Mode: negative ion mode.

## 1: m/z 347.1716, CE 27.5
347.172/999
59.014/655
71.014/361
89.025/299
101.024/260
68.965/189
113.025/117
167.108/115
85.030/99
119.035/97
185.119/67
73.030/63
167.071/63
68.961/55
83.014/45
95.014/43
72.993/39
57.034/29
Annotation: Likely formula C16H28O8 ([M-H]-, ion C16H27O8-).
Annotated peaks: m/z 347.172 C16H27O8- precursor | m/z 185.119 C10H17O3- | m/z 167.108 C10H15O2- | m/z 167.071 C9H11O3- | m/z 119.035 C4H7O4- | m/z 113.025 C5H5O3- | m/z 101.024 C4H5O3- | m/z 95.014 C5H3O2- | m/z 89.025 C3H5O3- | m/z 85.030 C4H5O2- | m/z 83.014 C4H3O2- | m/z 73.030 C3H5O2- | m/z 72.993 C2HO3- | m/z 71.014 C3H3O2- | m/z 59.014 C2H3O2- | m/z 57.034 C3H5O-

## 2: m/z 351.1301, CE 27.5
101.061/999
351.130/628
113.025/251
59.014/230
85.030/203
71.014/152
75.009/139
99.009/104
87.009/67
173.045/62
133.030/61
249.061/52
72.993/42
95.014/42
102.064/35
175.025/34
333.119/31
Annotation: Likely formula C14H24O10 ([M-H]-, ion C14H23O10-).
Annotated peaks: m/z 351.130 C14H23O10- precursor | m/z 173.045 C7H9O5- | m/z 133.030 C8H5O2- | m/z 113.025 C5H5O3- | m/z 101.061 C5H9O2- | m/z 99.009 C4H3O3- | m/z 95.014 C5H3O2- | m/z 87.009 C3H3O3- | m/z 85.030 C4H5O2- | m/z 75.009 C2H3O3- | m/z 72.993 C2HO3- | m/z 71.014 C3H3O2- | m/z 59.014 C2H3O2-

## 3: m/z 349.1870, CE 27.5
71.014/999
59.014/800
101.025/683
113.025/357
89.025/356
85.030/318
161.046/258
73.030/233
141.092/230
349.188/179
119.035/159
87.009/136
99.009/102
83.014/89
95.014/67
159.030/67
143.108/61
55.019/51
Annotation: Level 3: related to the [M-H]- ion of 2-(6-hydroxy-2,6-dimethylocta-2,7-dienoxy)-6-(hydroxymethyl)oxane-3,4,5-triol, C=CC(C)(O)CCC=C(C)COC1OC(CO)C(O)C(O)C1O, with +H2O (+18.0106 Da). That gives C16H29O8-. Probably water added: a hydrated form, or a less dehydrated ion of the same compound; the site is not known.
Annotated peaks: m/z 349.188 C16H29O8- precursor | m/z 161.046 C6H9O5- | m/z 159.030 C6H7O5- | m/z 119.035 C4H7O4- | m/z 113.025 C5H5O3- | m/z 101.025 C4H5O3- | m/z 99.009 C4H3O3- | m/z 95.014 C5H3O2- | m/z 89.025 C3H5O3- | m/z 87.009 C3H3O3- | m/z 85.030 C4H5O2- | m/z 83.014 C4H3O2- | m/z 73.030 C3H5O2- | m/z 71.014 C3H3O2- | m/z 59.014 C2H3O2- | m/z 55.019 C3H3O-

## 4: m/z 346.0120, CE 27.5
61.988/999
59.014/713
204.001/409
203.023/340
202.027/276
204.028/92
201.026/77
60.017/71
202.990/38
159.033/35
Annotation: No annotation.

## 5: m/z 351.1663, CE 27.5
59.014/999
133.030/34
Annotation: Ion formula C15H27O9-; adduct and structure open.
Annotated peaks: m/z 59.014 C2H3O2-

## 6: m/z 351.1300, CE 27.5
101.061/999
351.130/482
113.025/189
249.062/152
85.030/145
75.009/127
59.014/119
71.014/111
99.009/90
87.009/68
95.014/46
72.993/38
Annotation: Likely formula C14H24O10 ([M-H]-, ion C14H23O10-).
Annotated peaks: m/z 351.130 C14H23O10- precursor | m/z 249.062 C9H13O8- | m/z 113.025 C5H5O3- | m/z 101.061 C5H9O2- | m/z 99.009 C4H3O3- | m/z 95.014 C5H3O2- | m/z 87.009 C3H3O3- | m/z 85.030 C4H5O2- | m/z 75.009 C2H3O3- | m/z 71.014 C3H3O2- | m/z 59.014 C2H3O2-

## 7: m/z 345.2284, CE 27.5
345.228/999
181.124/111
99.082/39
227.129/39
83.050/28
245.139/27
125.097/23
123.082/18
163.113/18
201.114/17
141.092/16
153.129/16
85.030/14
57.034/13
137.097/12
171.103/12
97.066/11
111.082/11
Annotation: Likely formula C18H34O6 ([M-H]-, ion C18H33O6-).
Annotated peaks: m/z 345.228 C18H33O6- precursor | m/z 227.129 C12H19O4- | m/z 201.114 C10H17O4- | m/z 181.124 C11H17O2- | m/z 171.103 C9H15O3- | m/z 163.113 C11H15O- | m/z 153.129 C10H17O- | m/z 141.092 C8H13O2- | m/z 137.097 C9H13O- | m/z 125.097 C8H13O- | m/z 123.082 C8H11O- | m/z 111.082 C7H11O- | m/z 99.082 C6H11O- | m/z 97.066 C6H9O- | m/z 85.030 C4H5O2- | m/z 83.050 C5H7O- | m/z 57.034 C3H5O-

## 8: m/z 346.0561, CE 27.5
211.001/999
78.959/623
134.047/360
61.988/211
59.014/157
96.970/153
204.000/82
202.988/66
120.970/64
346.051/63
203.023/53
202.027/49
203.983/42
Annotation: C10H14N5O7P, [M-H]-: 3'-AMP or an isomer (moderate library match). Nc1ncnc2c1ncn2C1OC(CO)C(OP(=O)(O)O)C1O.
Annotated peaks: m/z 211.001 C5H8O7P- | m/z 134.047 C5H4N5- | m/z 120.970 C2H2O4P- | m/z 96.970 H2O4P- | m/z 78.959 O3P-

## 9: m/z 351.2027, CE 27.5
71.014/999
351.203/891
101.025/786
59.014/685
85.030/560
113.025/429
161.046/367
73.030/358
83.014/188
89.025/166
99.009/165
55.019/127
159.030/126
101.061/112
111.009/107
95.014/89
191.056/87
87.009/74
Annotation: Ion formula C16H31O8-; adduct and structure open.
Annotated peaks: m/z 351.203 C16H31O8- precursor | m/z 191.056 C7H11O6- | m/z 161.046 C6H9O5- | m/z 159.030 C6H7O5- | m/z 113.025 C5H5O3- | m/z 111.009 C5H3O3- | m/z 101.061 C5H9O2- | m/z 101.025 C4H5O3- | m/z 99.009 C4H3O3- | m/z 95.014 C5H3O2- | m/z 89.025 C3H5O3- | m/z 87.009 C3H3O3- | m/z 85.030 C4H5O2- | m/z 83.014 C4H3O2- | m/z 73.030 C3H5O2- | m/z 71.014 C3H3O2- | m/z 59.014 C2H3O2- | m/z 55.019 C3H3O-

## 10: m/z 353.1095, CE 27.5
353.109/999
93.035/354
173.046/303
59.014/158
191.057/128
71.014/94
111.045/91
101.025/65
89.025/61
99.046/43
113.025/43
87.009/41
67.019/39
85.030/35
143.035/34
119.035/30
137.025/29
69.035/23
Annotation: Likely formula C13H22O11 ([M-H]-, ion C13H21O11-). Likely class: Organooxygen compounds.
Annotated peaks: m/z 353.109 C13H21O11- precursor | m/z 191.057 C7H11O6- | m/z 173.046 C7H9O5- | m/z 143.035 C6H7O4- | m/z 137.025 C7H5O3- | m/z 119.035 C4H7O4- | m/z 113.025 C5H5O3- | m/z 111.045 C6H7O2- | m/z 101.025 C4H5O3- | m/z 99.046 C5H7O2- | m/z 93.035 C6H5O- | m/z 89.025 C3H5O3- | m/z 87.009 C3H3O3- | m/z 85.030 C4H5O2- | m/z 71.014 C3H3O2- | m/z 69.035 C4H5O- | m/z 67.019 C4H3O- | m/z 59.014 C2H3O2-
Ranked candidates for C13H22O11 [M-H]-: O=C(O)C1(O)CC(O)C(OC2OC(CO)C(O)C(O)C2O)C(O)C1 (in silico) (0.08) | O=C(O)C1(OC2OC(CO)C(O)C(O)C2O)CC(O)C(O)C(O)C1 (in silico) (0.05) | O=C(O)C1(O)CC(O)C(O)C(OC2OC(CO)C(O)C(O)C2O)C1 (in silico) (0.03) | other (0.84)

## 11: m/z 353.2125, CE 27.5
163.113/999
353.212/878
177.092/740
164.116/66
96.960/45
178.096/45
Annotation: Likely formula C23H30O3 ([M-H]-, ion C23H29O3-). Likely class: Benzene and substituted derivatives.
Annotated peaks: m/z 353.212 C23H29O3- precursor | m/z 177.092 C11H13O2- | m/z 163.113 C11H15O-
Ranked candidates for C23H30O3 [M-H]-: Cc1cc(Cc2cc(C)cc(C(C)(C)C=O)c2O)c(O)c(C(C)(C)C)c1 (in silico) (0.10) | Cc1cc(C(C)(C)C)cc(Cc2cc(C(C)(C)C)cc(C=O)c2O)c1O (0.09) | Cc1cc(Cc2cc(C=O)cc(C(C)(C)C)c2O)c(O)c(C(C)(C)C)c1 (in silico) (0.04) | bis(3-tert-butyl-2-hydroxy-5-methylphenyl)methanone, Cc1cc(C(=O)c2cc(C)cc(C(C)(C)C)c2O)c(O)c(C(C)(C)C)c1 (0.03) | other (0.74)

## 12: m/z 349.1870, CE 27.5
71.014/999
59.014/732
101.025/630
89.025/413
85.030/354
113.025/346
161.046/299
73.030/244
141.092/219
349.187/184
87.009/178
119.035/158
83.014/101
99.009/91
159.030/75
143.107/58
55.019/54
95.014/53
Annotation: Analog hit: 2-(6-hydroxy-2,6-dimethylocta-2,7-dienoxy)-6-(hydroxymethyl)oxane-3,4,5-triol | C=CC(C)(O)CCC=C(C)COC1OC(CO)C(O)C(O)C1O | [M-H]- | delta +18.0106 | +H2O. Ion formula C16H29O8-. Probably water added: a hydrated form, or a less dehydrated ion of the same compound; the site is not known.
Annotated peaks: m/z 349.187 C16H29O8- precursor | m/z 161.046 C6H9O5- | m/z 159.030 C6H7O5- | m/z 119.035 C4H7O4- | m/z 113.025 C5H5O3- | m/z 101.025 C4H5O3- | m/z 99.009 C4H3O3- | m/z 95.014 C5H3O2- | m/z 89.025 C3H5O3- | m/z 87.009 C3H3O3- | m/z 85.030 C4H5O2- | m/z 83.014 C4H3O2- | m/z 73.030 C3H5O2- | m/z 71.014 C3H3O2- | m/z 59.014 C2H3O2- | m/z 55.019 C3H3O-

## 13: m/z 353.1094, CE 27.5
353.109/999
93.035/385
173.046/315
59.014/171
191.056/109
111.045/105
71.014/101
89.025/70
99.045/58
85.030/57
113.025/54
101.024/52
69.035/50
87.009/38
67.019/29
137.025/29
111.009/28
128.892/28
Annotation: Likely formula C13H22O11 ([M-H]-, ion C13H21O11-). Likely class: Organooxygen compounds.
Annotated peaks: m/z 353.109 C13H21O11- precursor | m/z 191.056 C7H11O6- | m/z 173.046 C7H9O5- | m/z 137.025 C7H5O3- | m/z 113.025 C5H5O3- | m/z 111.045 C6H7O2- | m/z 111.009 C5H3O3- | m/z 101.024 C4H5O3- | m/z 99.045 C5H7O2- | m/z 93.035 C6H5O- | m/z 89.025 C3H5O3- | m/z 87.009 C3H3O3- | m/z 85.030 C4H5O2- | m/z 71.014 C3H3O2- | m/z 69.035 C4H5O- | m/z 67.019 C4H3O- | m/z 59.014 C2H3O2-
Ranked candidates for C13H22O11 [M-H]-: O=C(O)C1(O)CC(O)C(OC2OC(CO)C(O)C(O)C2O)C(O)C1 (in silico) (0.08) | O=C(O)C1(OC2OC(CO)C(O)C(O)C2O)CC(O)C(O)C(O)C1 (in silico) (0.05) | O=C(O)C1(O)CC(O)C(O)C(OC2OC(CO)C(O)C(O)C2O)C1 (in silico) (0.03) | other (0.84)

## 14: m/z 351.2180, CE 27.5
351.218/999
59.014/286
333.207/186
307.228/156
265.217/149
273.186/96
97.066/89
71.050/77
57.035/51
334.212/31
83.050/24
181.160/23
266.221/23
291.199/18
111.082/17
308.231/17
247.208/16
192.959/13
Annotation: Likely formula C20H32O5 ([M-H]-, ion C20H31O5-).
Annotated peaks: m/z 351.218 C20H31O5- precursor | m/z 333.207 C20H29O4- | m/z 307.228 C19H31O3- | m/z 273.186 C18H25O2- | m/z 265.217 C17H29O2- | m/z 181.160 C12H21O- | m/z 111.082 C7H11O- | m/z 97.066 C6H9O- | m/z 83.050 C5H7O- | m/z 71.050 C4H7O- | m/z 59.014 C2H3O2- | m/z 57.035 C3H5O-

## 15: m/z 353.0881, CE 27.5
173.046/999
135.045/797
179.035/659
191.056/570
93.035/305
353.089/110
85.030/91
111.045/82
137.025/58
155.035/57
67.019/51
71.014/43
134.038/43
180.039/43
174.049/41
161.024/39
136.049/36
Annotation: [M-H]- of Cryptochlorogenic acid (C16H18O9); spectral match. O=C(C=Cc1ccc(O)c(O)c1)OC1C(O)CC(O)(C(=O)O)CC1O.
Annotated peaks: m/z 353.089 C16H17O9- precursor | m/z 191.056 C7H11O6- quinate | m/z 179.035 C9H7O4- caffeate | m/z 173.046 C7H9O5- | m/z 161.024 C9H5O3- | m/z 155.035 C7H7O4- | m/z 137.025 C7H5O3- | m/z 135.045 C8H7O2- | m/z 111.045 C6H7O2- | m/z 93.035 C6H5O- | m/z 85.030 C4H5O2- | m/z 71.014 C3H3O2- | m/z 67.019 C4H3O-

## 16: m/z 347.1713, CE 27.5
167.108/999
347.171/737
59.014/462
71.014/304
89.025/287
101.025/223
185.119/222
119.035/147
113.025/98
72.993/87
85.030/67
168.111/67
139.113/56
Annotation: Ion formula C16H27O8-; adduct and structure open.
Annotated peaks: m/z 347.171 C16H27O8- precursor | m/z 185.119 C10H17O3- | m/z 167.108 C10H15O2- | m/z 139.113 C9H15O- | m/z 119.035 C4H7O4- | m/z 113.025 C5H5O3- | m/z 101.025 C4H5O3- | m/z 89.025 C3H5O3- | m/z 85.030 C4H5O2- | m/z 72.993 C2HO3- | m/z 71.014 C3H3O2- | m/z 59.014 C2H3O2-

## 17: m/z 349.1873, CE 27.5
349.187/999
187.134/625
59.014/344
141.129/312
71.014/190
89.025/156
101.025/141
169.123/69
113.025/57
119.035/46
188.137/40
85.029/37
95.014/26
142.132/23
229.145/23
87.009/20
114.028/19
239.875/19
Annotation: Likely formula C16H30O8 ([M-H]-, ion C16H29O8-). Likely class: Fatty Acyls.
Annotated peaks: m/z 349.187 C16H29O8- precursor | m/z 187.134 C10H19O3- | m/z 169.123 C10H17O2- | m/z 141.129 C9H17O- | m/z 119.035 C4H7O4- | m/z 113.025 C5H5O3- | m/z 101.025 C4H5O3- | m/z 95.014 C5H3O2- | m/z 89.025 C3H5O3- | m/z 85.029 C4H5O2- | m/z 71.014 C3H3O2- | m/z 59.014 C2H3O2-
Ranked candidates for C16H30O8 [M-H]-: CCCCCCCCC(OC1OC(CO)C(O)C(O)C1O)C(=O)O (in silico) (0.16) | other (0.84)

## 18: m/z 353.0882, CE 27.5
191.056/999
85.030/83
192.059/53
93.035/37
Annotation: Putatively Chlorogenic Acid (C16H18O9, [M-H]-): O=C(C=Cc1ccc(O)c(O)c1)OC1CC(O)(C(=O)O)CC(O)C1O Alternative with the same formula: 1-Caffeoylquinic acid (O=C(C=Cc1ccc(O)c(O)c1)OC1(C(=O)O)CC(O)C(O)C(O)C1). (Organic oxygen compounds > Organooxygen compounds).
Annotated peaks: m/z 191.056 C7H11O6- | m/z 93.035 C6H5O- | m/z 85.030 C4H5O2-

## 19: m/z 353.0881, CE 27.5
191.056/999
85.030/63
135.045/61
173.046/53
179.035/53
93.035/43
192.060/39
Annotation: Best structure, with high confidence: Chlorogenic Acid, O=C(C=Cc1ccc(O)c(O)c1)OC1CC(O)(C(=O)O)CC(O)C1O (C16H18O9, [M-H]-). Likely class: Organooxygen compounds.
Annotated peaks: m/z 191.056 C7H11O6- quinate | m/z 179.035 C9H7O4- caffeate | m/z 173.046 C7H9O5- | m/z 135.045 C8H7O2- | m/z 93.035 C6H5O- | m/z 85.030 C4H5O2-
Ranked candidates for C16H18O9 [M-H]-: Chlorogenic Acid, O=C(C=Cc1ccc(O)c(O)c1)OC1CC(O)(C(=O)O)CC(O)C1O (0.90) | other (0.10)

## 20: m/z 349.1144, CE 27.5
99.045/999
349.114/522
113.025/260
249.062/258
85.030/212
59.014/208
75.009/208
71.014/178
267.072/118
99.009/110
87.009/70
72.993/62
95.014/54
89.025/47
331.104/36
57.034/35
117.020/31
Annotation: Ion formula C14H21O10-; adduct and structure open.
Annotated peaks: m/z 349.114 C14H21O10- precursor | m/z 267.072 C9H15O9- | m/z 249.062 C9H13O8- | m/z 113.025 C5H5O3- | m/z 99.045 C5H7O2- | m/z 99.009 C4H3O3- | m/z 95.014 C5H3O2- | m/z 89.025 C3H5O3- | m/z 87.009 C3H3O3- | m/z 85.030 C4H5O2- | m/z 75.009 C2H3O3- | m/z 72.993 C2HO3- | m/z 71.014 C3H3O2- | m/z 59.014 C2H3O2-

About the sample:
Source given for the study: Platycodon grandiflorus
MS platform: Q Exactive
Study: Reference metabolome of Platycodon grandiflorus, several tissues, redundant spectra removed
